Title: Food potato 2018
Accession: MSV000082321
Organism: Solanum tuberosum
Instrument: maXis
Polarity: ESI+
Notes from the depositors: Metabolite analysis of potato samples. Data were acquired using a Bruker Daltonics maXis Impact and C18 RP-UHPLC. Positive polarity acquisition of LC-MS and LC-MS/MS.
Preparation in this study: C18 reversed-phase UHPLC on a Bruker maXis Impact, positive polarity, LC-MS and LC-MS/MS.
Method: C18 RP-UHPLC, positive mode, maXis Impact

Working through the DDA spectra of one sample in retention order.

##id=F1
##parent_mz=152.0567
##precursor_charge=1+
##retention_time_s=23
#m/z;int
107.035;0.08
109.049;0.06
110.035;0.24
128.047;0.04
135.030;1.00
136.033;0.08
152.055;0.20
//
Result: Composition C5H6N5O+; not identified further. Likely class: Imidazopyrimidines.
Peak formulas, by exact mass: 152.055 C5H6N5O+ precursor; 135.030 C5H3N4O+ (NH3 lost); 110.035 C4H4N3O+ (CH2N2 lost); 107.035 C4H3N4+ (CH3NO lost)

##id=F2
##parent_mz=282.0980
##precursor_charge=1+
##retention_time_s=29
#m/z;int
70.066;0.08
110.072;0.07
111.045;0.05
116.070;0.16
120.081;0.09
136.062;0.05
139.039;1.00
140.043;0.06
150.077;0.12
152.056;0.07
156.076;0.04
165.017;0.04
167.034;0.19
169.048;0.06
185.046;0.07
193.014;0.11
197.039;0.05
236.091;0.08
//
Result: Best formula C13H15NO6 as [M+H]+; not identified further.
Peak formulas, by exact mass: 236.091 C12H14NO4+ (CH2O2 lost); 193.014 C9H5O5+ (C4H11NO lost); 169.048 C8H9O4+; 167.034 C8H7O4+; 165.017 C8H5O4+; 150.077 C5H12NO4+; 139.039 C7H7O3+; 120.081 C8H10N+; 116.070 C5H10NO2+; 111.045 C6H7O2+; 70.066 C4H8N+

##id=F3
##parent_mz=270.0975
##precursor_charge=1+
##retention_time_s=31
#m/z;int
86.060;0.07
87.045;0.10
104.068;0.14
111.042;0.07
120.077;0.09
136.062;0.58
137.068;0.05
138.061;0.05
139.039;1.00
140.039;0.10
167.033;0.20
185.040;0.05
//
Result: Composition C12H16NO6+; not identified further. Likely class: Carboxylic acids and derivatives.
Peak formulas, by exact mass: 167.033 C8H7O4+; 139.039 C7H7O3+; 87.045 C4H7O2+; 86.060 C4H8NO+

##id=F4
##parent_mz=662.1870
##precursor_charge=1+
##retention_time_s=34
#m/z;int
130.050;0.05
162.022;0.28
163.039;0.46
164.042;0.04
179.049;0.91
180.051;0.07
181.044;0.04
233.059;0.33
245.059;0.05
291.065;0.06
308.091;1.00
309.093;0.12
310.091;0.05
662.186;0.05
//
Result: Composition C26H36N3O15S+; not identified further. Likely class: Carboxylic acids and derivatives.
Peak formulas, by exact mass: 662.186 C26H36N3O15S+ precursor; 181.044 C4H9N2O6+; 163.039 C9H7O3+; 162.022 C5H8NO3S+; 130.050 C5H8NO3+

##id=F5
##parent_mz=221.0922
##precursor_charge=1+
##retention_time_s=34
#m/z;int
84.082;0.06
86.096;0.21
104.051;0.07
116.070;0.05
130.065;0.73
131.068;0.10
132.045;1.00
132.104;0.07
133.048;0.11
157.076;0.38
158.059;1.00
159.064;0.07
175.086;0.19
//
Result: C11H13N2O3+; most likely C11H12N2O3 as [M+H]+. No structure assigned. Likely class: Indoles and derivatives.
Peak formulas, by exact mass: 175.086 C10H11N2O+ (CH2O2 lost); 158.059 C10H8NO+ (CH5NO2 lost); 157.076 C10H9N2+ (CH2O2 + H2O lost); 132.045 C8H6NO+ (C3H7NO2 lost); 130.065 C9H8N+ (C2H5NO3 lost); 116.070 C5H10NO2+
Candidates for C11H12N2O3 [M+H]+, with the chance of each: 39% Oxindolylalanine, NC(CC1C(=O)Nc2ccccc21)C(=O)O; 5% 2-amino-3-(3-hydroxyindol-3-yl)propanoic acid, NC(CC1(O)C=Nc2ccccc21)C(=O)O; 4% 2-(3-amino-2-oxo-3,4-dihydro-1H-quinolin-4-yl)acetic acid, NC1C(=O)Nc2ccccc2C1CC(=O)O; 3% NC1CC2(O)C(O)c3ccccc3N2C1=O (in silico); 49% something else
